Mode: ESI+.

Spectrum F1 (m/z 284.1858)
top, over 50%: 70.066 [C4H8N+] 110.097 [C7H12N+] 122.097 [C8H12N+] 140.107 [C8H14NO+]
high, 15 to 50%: 80.050 [C5H6N+] 94.066 [C6H8N+] 284.185 [precursor]
mid, 4 to 15%: 53.039 [C4H5+] 55.055 [C4H7+] 67.055 [C5H7+] 69.070 [C5H9+] 81.070 [C6H9+] 82.065 [C5H8N+] 91.054 [C7H7+] 105.070 [C8H9+] 109.089 120.081 [C8H10N+] 123.104
Annotation: The ion is C15H26NO4+. Class: Pyrrolizines. Observed at 487 s.

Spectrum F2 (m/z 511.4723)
top, over 50%: 57.071 [C4H9+]
high, 15 to 50%: 55.055 [C4H7+] 71.086 [C5H11+] 83.049 [C5H7O+] 85.102 [C6H13+] 101.060 [C5H9O2+] 129.055 [C6H9O3+]
mid, 4 to 15%: 53.003 [C3HO+] 59.050 [C3H7O+] 111.044 [C6H7O2+] 124.112 446.295
Annotation: The ion is C32H63O4+. Class: Fatty Acyls. Observed at 488 s.

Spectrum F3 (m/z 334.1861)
top, over 50%: 83.074 190.108 [C8H16NO4+]
high, 15 to 50%: 334.186 [precursor]
mid, 4 to 15%: 55.042 70.065 [C4H8N+] 82.065 [C5H8N+] 86.061 [C4H8NO+] 96.081 [C6H10N+] 172.097 [C8H14NO3+]
Annotation: The ion is C15H28NO7+. Class: Pyrrolizidines. Observed at 488 s.

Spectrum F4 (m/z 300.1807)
top, over 50%: 80.050 [C5H6N+] 122.097 [C8H12N+] 156.102 [C8H14NO2+] 300.181 [precursor]
high, 15 to 50%: 68.050 [C4H6N+] 81.058 82.066 [C5H8N+] 120.081 [C8H10N+] 138.092 [C8H12NO+] 139.100
mid, 4 to 15%: 55.055 [C4H7+] 67.042 91.055 [C7H7+] 94.066 [C6H8N+] 95.074 96.081 [C6H10N+] 108.081 [C7H10N+] 121.090
Annotation: The ion is C15H26NO5+. Observed at 489 s.

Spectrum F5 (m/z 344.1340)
top, over 50%: 91.055 [C7H7+] 95.050 [C6H7O+] 103.055 [C8H7+] 123.044 [C7H7O2+] 147.044 [C9H7O2+]
mid, 4 to 15%: 53.039 [C4H5+] 65.039 [C5H5+] 81.034 [C5H5O+] 85.029 [C4H5O2+] 105.045 121.065 [C8H9O+] 165.055 [C9H9O3+]
Annotation: Ion C15H22NO8+, likely [M+NH4]+ of C15H18O8; structure open. Observed at 489 s.
Structure candidates for C15H18O8 [M+NH4]+, most likely first: O=C(O)C=Cc1ccccc1OC1OC(CO)C(O)C(O)C1O, p=0.11; O=C(C=Cc1ccccc1O)OC1OC(CO)C(O)C(O)C1O, p=0.03; something else, p=0.86

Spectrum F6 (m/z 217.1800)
top, over 50%: 55.055 [C4H7+] 69.071 [C5H9+]
high, 15 to 50%: 97.008 138.034
mid, 4 to 15%: 53.003 [C3HO+] 55.935 57.070 [C4H9+] 83.050 [C5H7O+] 91.858 94.123 95.049 [C6H7O+] 107.086 [C8H11+] 111.117 [C8H15+] 128.062 144.081 146.961 166.029 173.082
Annotation: Ion C12H25O3+, likely [M+H]+ of C12H24O3; structure open. Observed at 490 s.
Structure candidates for C12H24O3 [M+H]+, most likely first: CC(C)C(=O)OCC(C)(C)C(O)C(C)C, p=0.07; (1-hydroxy-2,2,4-trimethylpentan-3-yl) 2-methylpropanoate, CC(C)C(=O)OC(C(C)C)C(C)(C)CO, p=0.04; something else, p=0.89

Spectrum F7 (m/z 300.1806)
top, over 50%: 158.118 [C8H16NO2+]
high, 15 to 50%: 81.071 [C6H9+] 96.081 [C6H10N+] 140.107 [C8H14NO+] 160.062
mid, 4 to 15%: 70.066 [C4H8N+] 79.054 [C6H7+] 80.050 [C5H6N+] 81.058 82.065 [C5H8N+] 84.081 [C5H10N+] 94.066 [C6H8N+] 97.089 122.097 [C8H12N+] 123.101 156.102 [C8H14NO2+] 157.106 202.073
Annotation: The ion is C15H26NO5+. Observed at 490 s.

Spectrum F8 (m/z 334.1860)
top, over 50%: 83.074 190.108 [C8H16NO4+]
high, 15 to 50%: 334.186 [precursor]
mid, 4 to 15%: 55.042 70.066 [C4H8N+] 82.065 [C5H8N+] 84.077 86.061 [C4H8NO+] 96.081 [C6H10N+] 156.102 [C8H14NO2+] 172.097 [C8H14NO3+] 191.111
Annotation: Ion C15H28NO7+, likely [M+H]+ of C15H27NO7; structure open. Class: Pyrrolizidines. Observed at 490 s.

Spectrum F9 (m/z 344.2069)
top, over 50%: 140.107 [C8H14NO+]
high, 15 to 50%: 70.066 [C4H8N+] 91.054 [C7H7+] 94.066 [C6H8N+] 122.097 [C8H12N+] 200.128 [C10H18NO3+] 344.208 [precursor]
mid, 4 to 15%: 55.055 [C4H7+] 95.049 [C6H7O+] 103.054 [C8H7+] 120.081 [C8H10N+] 123.044 [C7H7O2+] 141.111 147.044 [C9H7O2+] 182.118 [C10H16NO2+] 284.186 [C15H26NO4+]
Annotation: Ion C17H30NO6+, likely [M+H]+ of C17H29NO6; structure open. Class: Pyrrolizidines. Observed at 495 s.
Structure candidates for C17H29NO6 [M+H]+, most likely first: CC(=O)OC1CCN2CCC(COC(=O)C(O)(C(C)C)C(C)O)C12 (in silico), p=0.12; something else, p=0.88

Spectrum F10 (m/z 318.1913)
top, over 50%: 83.074 174.113 [C8H16NO3+]
high, 15 to 50%: 318.192 [precursor]
mid, 4 to 15%: 55.043 70.066 [C4H8N+] 82.066 [C5H8N+] 84.077 96.081 [C6H10N+] 140.107 [C8H14NO+] 156.102 [C8H14NO2+] 157.110 175.117
Annotation: Ion C15H28NO6+, likely [M+H]+ of C15H27NO6; structure open. Class: Pyrrolizidines. Observed at 498 s.
Structure candidates for C15H27NO6 [M+H]+, most likely first: CC(C)C(O)(C(=O)OCC1CC[N+]2([O-])CCC(O)C12)C(C)O, p=0.37; CC(C)C(O)(C(=O)OC1CC[N+]2([O-])CCC(CO)C12)C(C)O, p=0.08; something else, p=0.55

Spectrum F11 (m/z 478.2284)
top, over 50%: 94.066 [C6H8N+] 316.176 [C15H26NO6+]
high, 15 to 50%: 80.050 [C5H6N+] 93.058 [C6H7N+•] 111.068 136.076 [C8H10NO+] 138.092 [C8H12NO+] 172.097 [C8H14NO3+]
mid, 4 to 15%: 53.039 [C4H5+] 67.055 [C5H7+] 68.050 [C4H6N+] 92.050 [C6H6N+] 96.045 [C5H6NO+] 108.081 [C7H10N+] 110.061 [C6H8NO+] 155.095 317.178
Annotation: Ion C21H36NO11+, likely [M+H]+ of C21H35NO11; structure open. Observed at 498 s.

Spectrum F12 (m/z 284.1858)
top, over 50%: 70.066 [C4H8N+] 122.097 [C8H12N+] 140.107 [C8H14NO+]
high, 15 to 50%: 79.054 [C6H7+] 94.065 [C6H8N+] 110.097 [C7H12N+] 120.081 [C8H10N+] 284.186 [precursor]
mid, 4 to 15%: 55.055 [C4H7+] 57.070 [C4H9+] 67.055 [C5H7+] 69.070 [C5H9+] 80.050 [C5H6N+] 93.070 [C7H9+] 95.086 [C7H11+] 98.984 105.070 [C8H9+] 123.105
Annotation: The ion is C15H26NO4+. Class: Pyrrolizines. Observed at 498 s.

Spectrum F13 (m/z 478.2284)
top, over 50%: 94.066 [C6H8N+] 316.176 [C15H26NO6+]
high, 15 to 50%: 80.050 [C5H6N+] 93.058 [C6H7N+•] 111.068 136.076 [C8H10NO+] 138.092 [C8H12NO+] 172.097 [C8H14NO3+] 317.179
mid, 4 to 15%: 67.042 67.055 [C5H7+] 68.050 [C4H6N+] 82.066 [C5H8N+] 92.050 [C6H6N+] 95.069 96.045 [C5H6NO+] 106.066 [C7H8N+] 155.095
Annotation: Ion C21H36NO11+, likely [M+H]+ of C21H35NO11; structure open. Observed at 499 s.

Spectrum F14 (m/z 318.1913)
top, over 50%: 83.074 175.116
high, 15 to 50%: 84.077 174.113 [C8H16NO3+]
mid, 4 to 15%: 55.043 70.066 [C4H8N+] 82.066 [C5H8N+] 96.081 [C6H10N+] 97.084 140.108 [C8H14NO+] 141.111 156.102 [C8H14NO2+] 157.106 176.118
Annotation: Ion C15H28NO6+, likely [M+H]+ of C15H27NO6; structure open. Class: Pyrrolizidines. Observed at 500 s.
Structure candidates for C15H27NO6 [M+H]+, most likely first: CC(C)C(O)(C(=O)OCC1CC[N+]2([O-])CCC(O)C12)C(C)O, p=0.36; CC(C)C(O)(C(=O)OC1CC[N+]2([O-])CCC(CO)C12)C(C)O, p=0.08; something else, p=0.56

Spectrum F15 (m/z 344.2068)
top, over 50%: 140.107 [C8H14NO+]
high, 15 to 50%: 70.066 [C4H8N+] 94.066 [C6H8N+] 120.081 [C8H10N+] 122.097 [C8H12N+] 182.118 [C10H16NO2+] 200.128 [C10H18NO3+] 344.207 [precursor]
mid, 4 to 15%: 79.055 [C6H7+] 80.050 [C5H6N+] 141.111 201.132 284.186 [C15H26NO4+] 285.189
Annotation: Ion C17H30NO6+, likely [M+H]+ of C17H29NO6; structure open. Class: Pyrrolizidines. Observed at 500 s.
Structure candidates for C17H29NO6 [M+H]+, most likely first: CC(=O)OC1CCN2CCC(COC(=O)C(O)(C(C)C)C(C)O)C12 (in silico), p=0.12; something else, p=0.88

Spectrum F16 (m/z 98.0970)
top, over 50%: 57.071 [C4H9+]
mid, 4 to 15%: 53.003 55.055 [C4H7+] 56.965 79.054 81.070 [C6H9+]
Annotation: The ion is C6H12N+. Observed at 500 s.

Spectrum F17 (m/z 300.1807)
top, over 50%: 156.102 [C8H14NO2+]
high, 15 to 50%: 80.050 [C5H6N+] 94.066 [C6H8N+] 96.081 [C6H10N+] 120.081 [C8H10N+] 124.076 125.084 138.092 [C8H12NO+] 300.182 [precursor]
mid, 4 to 15%: 55.055 68.050 [C4H6N+] 70.065 81.058 81.070 82.065 [C5H8N+] 91.858 122.097 [C8H12N+] 139.099
Annotation: [M+H]+ of C15H25NO5. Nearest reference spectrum Rinderine, C(OC(=O)C(O)(C(C)C)C(C)O)C1=CCN2CCC(O)C12; the fit is partial, so an isomer is as likely. Belongs to Alkaloids and derivatives. Observed at 501 s.

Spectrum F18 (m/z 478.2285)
top, over 50%: 94.066 [C6H8N+] 317.179
high, 15 to 50%: 80.050 [C5H6N+] 93.058 [C6H7N+•] 95.069 111.068 136.076 [C8H10NO+] 138.092 [C8H12NO+] 139.095 172.097 [C8H14NO3+] 173.101 316.175 318.181
mid, 4 to 15%: 67.042 67.055 [C5H7+] 81.053 82.065 [C5H8N+] 155.093
Annotation: Ion C21H36NO11+, likely [M+H]+ of C21H35NO11; structure open. Observed at 501 s.

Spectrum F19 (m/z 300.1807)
top, over 50%: 158.118 [C8H16NO2+]
high, 15 to 50%: 70.065 [C4H8N+] 122.097 [C8H12N+] 140.107 [C8H14NO+]
mid, 4 to 15%: 55.055 [C4H7+] 67.055 [C5H7+] 79.055 [C6H7+] 82.066 [C5H8N+] 88.939 93.070 [C7H9+] 94.066 [C6H8N+] 96.081 [C6H10N+] 112.076 [C6H10NO+] 120.082 [C8H10N+] 156.103 [C8H14NO2+] 157.106 284.183
Annotation: The ion is C15H26NO5+. Observed at 501 s.

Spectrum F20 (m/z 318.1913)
top, over 50%: 83.074 174.113 [C8H16NO3+]
high, 15 to 50%: 318.191 [precursor]
mid, 4 to 15%: 55.043 70.066 [C4H8N+] 82.066 [C5H8N+] 96.081 [C6H10N+] 140.107 [C8H14NO+] 156.102 [C8H14NO2+] 157.110 175.116
Annotation: The ion is C15H28NO6+. Class: Pyrrolizidines. Observed at 504 s.

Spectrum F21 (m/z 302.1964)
top, over 50%: 83.074 158.118 [C8H16NO2+ (piece *OCC1CC[N+]2([O-])CCCC12)]
high, 15 to 50%: 84.081 [C5H10N+] 110.097 [C7H12N+] 124.112 [C8H14N+] 140.107 [C8H14NO+ (piece *CC1CC[N+]2([O-])CCCC12)] 141.115 159.121 302.196 [precursor]
mid, 4 to 15%: 55.042 55.055 [C4H7+] 70.066 [C4H8N+ pyrrolinium (proline/pyrrolidine immonium)] 82.066 [C5H8N+] 84.077 96.081 [C6H10N+] 97.089 122.097 [C8H12N+] 125.116
Annotation: Level 2: Trachelanthine | C15H27NO5 | [M+H]+ | CC(C)C(O)(C(=O)OCC1CC[N+]2([O-])CCCC12)C(C)O. Belongs to Pyrrolizidines. Observed at 506 s.

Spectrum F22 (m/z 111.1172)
top, over 50%: 55.055 [C4H7+] 69.071 [C5H9+]
high, 15 to 50%: 53.003
mid, 4 to 15%: 53.005 53.039 [C4H5+] 55.018 69.034 76.000 83.086 [C6H11+] 91.055 93.070 95.049
Annotation: The ion is C8H15+. Observed at 508 s.
Structure candidates for C8H16O [M+H-H2O]+, most likely first: Octanal, CCCCCCCC=O, p=0.14; 2-Octanone, CCCCCCC(C)=O, p=0.05; 1-Octen-3-ol, C=CC(O)CCCCC, p=0.04; something else, p=0.77

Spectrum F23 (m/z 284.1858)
top, over 50%: 122.097 [C8H12N+] 140.107 [C8H14NO+]
high, 15 to 50%: 70.066 [C4H8N+] 80.050 [C5H6N+] 94.066 [C6H8N+] 110.097 [C7H12N+] 284.186 [precursor]
mid, 4 to 15%: 53.039 [C4H5+] 55.055 [C4H7+] 67.055 [C5H7+] 68.050 [C4H6N+] 79.055 [C6H7+] 81.058 91.055 [C7H7+] 107.074 108.081 [C7H10N+] 120.081 [C8H10N+] 123.104
Annotation: The ion is C15H26NO4+. Class: Pyrrolizines. Observed at 510 s.

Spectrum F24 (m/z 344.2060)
top, over 50%: 70.066 [C4H8N+] 140.107 [C8H14NO+]
high, 15 to 50%: 72.081 [C4H10N+] 122.097 [C8H12N+] 141.111 200.129 [C10H18NO3+] 344.208 [precursor]
mid, 4 to 15%: 55.055 [C4H7+] 68.050 [C4H6N+] 82.066 [C5H8N+] 84.081 [C5H10N+] 94.066 [C6H8N+] 96.081 [C6H10N+] 120.081 [C8H10N+] 124.112 [C8H14N+] 182.117 [C10H16NO2+] 201.132 284.185
Annotation: Ion C17H30NO6+, likely [M+H]+ of C17H29NO6; structure open. Class: Pyrrolizidines. Observed at 511 s.
Structure candidates for C17H29NO6 [M+H]+, most likely first: CC(=O)OC1CCN2CCC(COC(=O)C(O)(C(C)C)C(C)O)C12 (in silico), p=0.12; something else, p=0.88

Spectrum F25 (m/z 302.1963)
top, over 50%: 83.074 124.112 [C8H14N+] 158.118 [C8H16NO2+ (piece *OCC1CC[N+]2([O-])CCCC12)] 302.196 [precursor]
high, 15 to 50%: 84.081 [C5H10N+] 110.097 [C7H12N+] 140.107 [C8H14NO+ (piece *CC1CC[N+]2([O-])CCCC12)] 141.115
mid, 4 to 15%: 55.043 55.055 [C4H7+] 68.050 [C4H6N+] 70.066 [C4H8N+ pyrrolinium (proline/pyrrolidine immonium)] 82.066 [C5H8N+] 96.081 [C6H10N+] 97.089 100.076 122.097 [C8H12N+] 159.121
Annotation: Trachelanthine, C15H27NO5, [M+H]+, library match (level 2). SMILES CC(C)C(O)(C(=O)OCC1CC[N+]2([O-])CCCC12)C(C)O A positional isomer or stereoisomer could give the same spectrum. (Organoheterocyclic compounds / Pyrrolizidines). Observed at 512 s.

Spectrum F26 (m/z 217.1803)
top, over 50%: 69.071 [C5H9+]
high, 15 to 50%: 55.055 [C4H7+] 97.008 111.117 [C8H15+] 138.034 166.030
mid, 4 to 15%: 53.003 [C3HO+] 55.935 57.070 [C4H9+] 71.049 [C4H7O+] 83.049 [C5H7O+] 89.060 91.054 [C7H7+] 146.962 200.221
Annotation: Ion C12H25O3+, likely [M+H]+ of C12H24O3; structure open. Observed at 513 s.
Structure candidates for C12H24O3 [M+H]+, most likely first: CC(C)C(=O)OCC(C)(C)C(O)C(C)C, p=0.07; (1-hydroxy-2,2,4-trimethylpentan-3-yl) 2-methylpropanoate, CC(C)C(=O)OC(C(C)C)C(C)(C)CO, p=0.04; something else, p=0.89

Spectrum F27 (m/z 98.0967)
top, over 50%: 57.071 [C4H9+]
mid, 4 to 15%: 53.003 55.055 [C4H7+] 56.965 58.074 79.055 81.071 [C6H9+]
Annotation: The ion is C6H12N+. Observed at 513 s.

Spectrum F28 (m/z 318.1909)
top, over 50%: 82.066 [C5H8N+] 174.113 [C8H16NO3+] 318.191 [precursor]
high, 15 to 50%: 94.066 [C6H8N+] 95.074 96.081 [C6H10N+] 113.084 114.092 [C6H12NO+] 140.107 [C8H14NO+]
mid, 4 to 15%: 80.050 [C5H6N+] 83.074 97.089 98.097 [C6H12N+] 100.076 [C5H10NO+] 120.081 [C8H10N+] 138.092 [C8H12NO+] 156.102 [C8H14NO2+] 157.110
Annotation: The ion is C15H28NO6+. Class: Pyrrolizidines. Observed at 515 s.

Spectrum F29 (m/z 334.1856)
top, over 50%: 83.074 190.108 [C8H16NO4+] 334.186 [precursor]
mid, 4 to 15%: 55.042 70.065 [C4H8N+] 86.061 [C4H8NO+] 96.081 [C6H10N+] 156.102 [C8H14NO2+] 172.097 [C8H14NO3+]
Annotation: Ion C15H28NO7+, likely [M+H]+ of C15H27NO7; structure open. Class: Pyrrolizidines. Observed at 516 s.

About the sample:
MS platform: Thermo-Fisher Q-Orbitrap MS/MS
Preparation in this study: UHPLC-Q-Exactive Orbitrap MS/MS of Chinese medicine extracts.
Study: B metadata-massive datasets upload-2021-11-1
MassIVE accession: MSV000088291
